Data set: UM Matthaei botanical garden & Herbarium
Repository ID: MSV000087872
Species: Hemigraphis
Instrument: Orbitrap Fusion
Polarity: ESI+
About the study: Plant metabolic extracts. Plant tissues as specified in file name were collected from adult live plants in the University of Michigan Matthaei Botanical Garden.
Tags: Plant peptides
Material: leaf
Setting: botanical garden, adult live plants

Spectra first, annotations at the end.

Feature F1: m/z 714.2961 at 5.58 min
[71.0499, 3], [85.0290, 11] <C4H5O2+>, [88.0726, 3], [129.0548, 7] <C6H9O3+>, [151.0383, 8] <C8H7O3+>, [163.0388, 100] <C9H7O3+>, [164.0427, 5], [167.0256, 3], [169.0490, 4], [181.0501, 4] <C9H9O4+>, [209.1173, 25] <C12H17O3+>, [225.1127, 9] <C12H17O4+>, [309.0968, 4], [325.0911, 20] <C15H17O8+>, [429.6622, 4]
Feature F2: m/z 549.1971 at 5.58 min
[57.0706, 3], [97.0288, 5] <C5H5O2+>, [135.0440, 5] <C8H7O2+>, [139.0390, 3], [151.0390, 100] <C8H7O3+>, [153.0545, 16] <C8H9O3+>, [163.0389, 91] <C9H7O3+>, [169.0495, 25] <C8H9O4+>, [181.0491, 3], [195.1012, 4], [209.1167, 13] <C12H17O3+>, [225.0916, 2], [225.1119, 22] <C12H17O4+>, [325.0916, 4]
Feature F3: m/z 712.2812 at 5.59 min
[63.9309, 3], [77.0564, 3], [83.1066, 2], [151.0390, 70] <C8H7O3+>, [153.0544, 5] <C8H9O3+>, [163.0389, 100] <C9H7O3+>, [169.0495, 40] <C8H9O4+>, [181.0494, 4], [195.1015, 6] <C11H15O3+>, [203.8566, 2], [207.1028, 5] <C12H15O3+>, [209.1174, 8] <C12H17O3+>, [225.1121, 67] <C12H17O4+>, [248.1362, 3], [325.0901, 13], [424.1583, 3], [549.1953, 4], [637.6214, 3]
Feature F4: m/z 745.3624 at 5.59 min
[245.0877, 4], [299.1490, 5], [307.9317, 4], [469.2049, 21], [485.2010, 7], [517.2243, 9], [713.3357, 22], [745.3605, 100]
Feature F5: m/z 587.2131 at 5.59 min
[90.0717, 3], [97.0286, 9] <C5H5O2+>, [133.0649, 11] <C9H9O+>, [146.8730, 4], [163.0389, 100] <C9H7O3+>, [177.8694, 4], [181.0498, 7] <C9H9O4+>, [213.0899, 5], [219.1018, 48] <C13H15O3+>, [247.1325, 23] <C15H19O3+>, [263.1276, 60] <C15H19O4+>, [307.2505, 4], [325.0911, 14] <C15H17O8+>, [384.3698, 4], [509.6577, 4]
Feature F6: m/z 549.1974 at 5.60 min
[85.0289, 2], [135.0442, 2], [151.0390, 33] <C8H7O3+>, [153.0545, 7] <C8H9O3+>, [163.0389, 100] <C9H7O3+>, [169.0496, 9] <C8H9O4+>, [181.0496, 2], [195.1021, 2], [207.1015, 2], [209.1173, 7] <C12H17O3+>, [225.1120, 9] <C12H17O4+>, [285.0393, 18] <C15H9O6+>, [307.0798, 3], [313.0334, 2], [387.1064, 3]
Feature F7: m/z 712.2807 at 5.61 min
[132.0210, 4], [150.0404, 5] <C4H8NO5+>, [151.0387, 34] <C8H7O3+>, [153.0544, 6] <C8H9O3+>, [163.0390, 100] <C9H7O3+>, [169.0497, 20] <C8H9O4+>, [181.0489, 7] <C9H9O4+>, [195.1022, 5] <C11H15O3+>, [207.1018, 8] <C12H15O3+>, [209.1173, 14] <C12H17O3+>, [225.1118, 45] <C12H17O4+>, [274.7990, 5], [307.0835, 6], [325.0914, 10] <C15H17O8+>, [387.1663, 6] <C18H27O9+>
Feature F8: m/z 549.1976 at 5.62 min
[145.0282, 2], [151.0390, 28] <C8H7O3+>, [153.0544, 7] <C8H9O3+>, [163.0389, 100] <C9H7O3+>, [169.0498, 8] <C8H9O4+>, [181.0488, 2], [209.1166, 8] <C12H17O3+>, [225.1121, 7] <C12H17O4+>, [285.0392, 22] <C15H9O6+>, [307.0805, 4], [313.0351, 3], [337.3374, 3], [387.1072, 3]
Feature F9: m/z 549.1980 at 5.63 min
[65.0263, 3], [96.1194, 4], [151.0388, 33] <C8H7O3+>, [153.0547, 12] <C8H9O3+>, [163.0389, 100] <C9H7O3+>, [169.0499, 11] <C8H9O4+>, [172.8257, 4], [181.0504, 4], [209.1172, 7] <C12H17O3+>, [225.1124, 7] <C12H17O4+>, [285.0394, 31] <C15H9O6+>, [289.2693, 4], [301.8950, 4], [362.8664, 4]
Feature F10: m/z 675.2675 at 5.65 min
[50.0794, 5], [75.0649, 7], [77.9352, 6], [82.8903, 7], [138.0912, 11] <C8H12NO+>, [166.0861, 21] <C9H12NO2+>, [172.0782, 6], [337.3596, 19], [386.7978, 7], [428.1617, 17] <C25H22N3O4+>, [442.1785, 13], [454.1402, 30] <C26H20N3O5+>, [472.1505, 100] <C26H22N3O6+>, [474.1646, 12] <C26H24N3O6+>, [492.1777, 29] <C26H26N3O7+>, [504.1773, 38] <C27H26N3O7+>, [607.2215, 13] <C34H31N4O7+ loss of CH8O3>, [625.2261, 12], [657.2618, 33]
Feature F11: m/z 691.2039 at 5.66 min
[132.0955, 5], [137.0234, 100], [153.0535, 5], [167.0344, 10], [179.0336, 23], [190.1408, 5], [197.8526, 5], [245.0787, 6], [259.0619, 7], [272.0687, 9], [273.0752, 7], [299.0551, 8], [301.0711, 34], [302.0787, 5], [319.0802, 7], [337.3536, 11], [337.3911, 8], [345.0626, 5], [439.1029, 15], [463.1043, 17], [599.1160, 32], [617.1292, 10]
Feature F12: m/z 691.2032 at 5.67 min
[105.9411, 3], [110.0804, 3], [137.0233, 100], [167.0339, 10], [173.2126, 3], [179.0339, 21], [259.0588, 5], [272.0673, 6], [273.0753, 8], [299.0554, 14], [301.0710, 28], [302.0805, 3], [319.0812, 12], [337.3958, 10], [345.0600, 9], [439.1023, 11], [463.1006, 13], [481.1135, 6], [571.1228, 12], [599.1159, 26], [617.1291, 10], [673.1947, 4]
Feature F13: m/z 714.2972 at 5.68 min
[77.9725, 4], [85.0289, 10] <C4H5O2+>, [127.9309, 4], [129.0546, 4] <C6H9O3+>, [163.0389, 100] <C9H7O3+>, [176.1535, 4], [178.0698, 5], [209.1171, 30] <C12H17O3+>, [337.3341, 6], [337.3694, 9], [408.1988, 4], [638.2123, 5]
Feature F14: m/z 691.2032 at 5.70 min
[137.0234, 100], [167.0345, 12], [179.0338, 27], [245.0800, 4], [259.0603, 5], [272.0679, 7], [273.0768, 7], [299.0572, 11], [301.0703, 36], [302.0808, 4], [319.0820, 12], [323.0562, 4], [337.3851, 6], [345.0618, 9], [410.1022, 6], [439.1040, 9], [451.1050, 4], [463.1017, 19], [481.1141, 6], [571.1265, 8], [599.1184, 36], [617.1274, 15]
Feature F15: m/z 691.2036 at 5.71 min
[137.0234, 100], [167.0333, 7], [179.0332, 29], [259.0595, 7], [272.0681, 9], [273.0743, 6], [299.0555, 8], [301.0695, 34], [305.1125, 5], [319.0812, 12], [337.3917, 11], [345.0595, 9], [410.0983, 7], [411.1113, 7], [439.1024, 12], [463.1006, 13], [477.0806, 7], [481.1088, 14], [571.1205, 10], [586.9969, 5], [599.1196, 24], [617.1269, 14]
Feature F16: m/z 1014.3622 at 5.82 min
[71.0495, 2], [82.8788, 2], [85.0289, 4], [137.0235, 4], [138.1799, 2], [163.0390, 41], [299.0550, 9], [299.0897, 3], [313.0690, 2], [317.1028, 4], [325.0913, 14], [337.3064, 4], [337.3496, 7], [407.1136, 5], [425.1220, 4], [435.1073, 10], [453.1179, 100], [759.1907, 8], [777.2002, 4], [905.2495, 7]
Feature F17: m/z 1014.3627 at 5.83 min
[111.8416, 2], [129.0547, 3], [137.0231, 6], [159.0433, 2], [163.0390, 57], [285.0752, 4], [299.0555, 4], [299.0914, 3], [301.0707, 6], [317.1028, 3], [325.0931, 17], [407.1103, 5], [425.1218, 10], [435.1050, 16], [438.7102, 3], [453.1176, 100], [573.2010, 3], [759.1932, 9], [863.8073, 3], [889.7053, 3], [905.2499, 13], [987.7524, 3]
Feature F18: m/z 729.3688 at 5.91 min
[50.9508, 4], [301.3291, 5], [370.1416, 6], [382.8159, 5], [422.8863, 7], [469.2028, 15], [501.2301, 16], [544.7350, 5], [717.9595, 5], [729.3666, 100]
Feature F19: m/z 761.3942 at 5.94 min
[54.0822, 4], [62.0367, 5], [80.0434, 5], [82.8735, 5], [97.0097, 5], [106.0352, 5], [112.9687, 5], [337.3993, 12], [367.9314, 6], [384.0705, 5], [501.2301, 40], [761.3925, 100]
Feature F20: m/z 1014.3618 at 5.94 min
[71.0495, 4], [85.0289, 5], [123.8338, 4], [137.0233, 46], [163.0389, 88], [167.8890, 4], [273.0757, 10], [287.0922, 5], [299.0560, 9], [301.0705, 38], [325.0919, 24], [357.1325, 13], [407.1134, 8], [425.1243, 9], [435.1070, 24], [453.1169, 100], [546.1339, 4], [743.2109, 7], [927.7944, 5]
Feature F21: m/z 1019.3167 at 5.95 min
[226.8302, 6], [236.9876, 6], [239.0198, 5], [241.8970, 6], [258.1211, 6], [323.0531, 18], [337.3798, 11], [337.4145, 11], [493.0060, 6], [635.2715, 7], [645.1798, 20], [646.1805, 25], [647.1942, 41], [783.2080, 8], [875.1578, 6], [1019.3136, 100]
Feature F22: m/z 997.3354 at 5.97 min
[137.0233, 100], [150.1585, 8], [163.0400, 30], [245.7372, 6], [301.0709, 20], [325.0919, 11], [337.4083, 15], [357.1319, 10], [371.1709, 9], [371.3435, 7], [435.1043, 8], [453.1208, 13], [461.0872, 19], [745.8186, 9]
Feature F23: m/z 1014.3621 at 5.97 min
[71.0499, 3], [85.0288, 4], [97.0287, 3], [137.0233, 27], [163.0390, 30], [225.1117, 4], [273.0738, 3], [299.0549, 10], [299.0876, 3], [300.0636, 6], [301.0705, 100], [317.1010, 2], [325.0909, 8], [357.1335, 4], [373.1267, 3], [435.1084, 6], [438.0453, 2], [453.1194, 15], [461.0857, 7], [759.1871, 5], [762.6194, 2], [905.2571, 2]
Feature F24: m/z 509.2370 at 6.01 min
[245.0628, 9] <C8H14NaO7+>, [271.0422, 4] <C9H12NaO8+>, [287.0370, 9] <C9H12NaO9+>, [289.0527, 100] <C9H14NaO9+>, [465.2454, 7] <C23H38NaO8+ loss of CO2>, [491.2238, 10] <C24H36NaO9+ loss of H2O>, [509.2354, 74] <precursor>
Feature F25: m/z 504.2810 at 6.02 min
[81.0704, 4] <C6H9+>, [85.0290, 8] <C4H5O2+>, [95.0858, 8] <C7H11+>, [97.0288, 4], [105.0187, 14] <C3H5O4+>, [105.0699, 9] <C8H9+>, [109.1016, 6] <C8H13+>, [119.0857, 26] <C9H11+>, [123.1169, 6] <C9H15+>, [127.0387, 9] <C6H7O3+>, [133.1012, 8] <C10H13+>, [145.0496, 6] <C6H9O4+>, [147.1169, 11] <C11H15+>, [161.1324, 4], [203.1793, 100] <C15H23+>, [221.1898, 5] <C15H25O+>, [231.0493, 3]

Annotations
F1 (714.2961): Likely formula C33H44O16 ([M+NH4]+, ion C33H48NO16+).
F2 (549.1971): The ion is C27H33O12+.
F3 (712.2812): Likely formula C33H42O16 ([M+NH4]+, ion C33H46NO16+).
F4 (745.3624): No confident match or formula.
F5 (587.2131): The ion is C30H35O12+.
Candidates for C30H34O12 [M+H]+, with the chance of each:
C=C1CC(O)C2C(=C)C(=O)OC2C2C(=C)C(OC3OC(CO)C(OC(=O)C=Cc4ccc(O)c(O)c4)C(O)C3O)CC12 (0.11)
C=C1CC(O)C2C(=C)C(=O)OC2C2C(=C)C(OC3OC(CO)C(O)C(OC(=O)C=Cc4ccc(O)c(O)c4)C3O)CC12 (0.09)
something else (0.80)
F6 (549.1974): The ion is C27H33O12+.
F7 (712.2807): Likely formula C33H42O16 ([M+NH4]+, ion C33H46NO16+).
F8 (549.1976): The ion is C27H33O12+.
F9 (549.1980): The ion is C27H33O12+.
F10 (675.2675): Likely formula C35H38N4O10 ([M+H]+, ion C35H39N4O10+). Likely class: Tetrapyrroles and derivatives.
F11 (691.2039): No annotation.
F12 (691.2032): Not annotated.
F13 (714.2972): Likely formula C33H44O16 ([M+NH4]+, ion C33H48NO16+).
F14 (691.2032): Unknown.
F15 (691.2036): No confident match or formula.
F16 (1014.3622): Unknown.
F17 (1014.3627): Unknown.
F18 (729.3688): No annotation.
F19 (761.3942): No annotation.
F20 (1014.3618): Not annotated.
F21 (1019.3167): Unknown.
F22 (997.3354): Unassigned.
F23 (1014.3621): Not annotated.
F24 (509.2370): Likely formula C24H38O10 ([M+Na]+, ion C24H38NaO10+).
F25 (504.2810): Likely formula C24H38O10 ([M+NH4]+, ion C24H42NO10+).
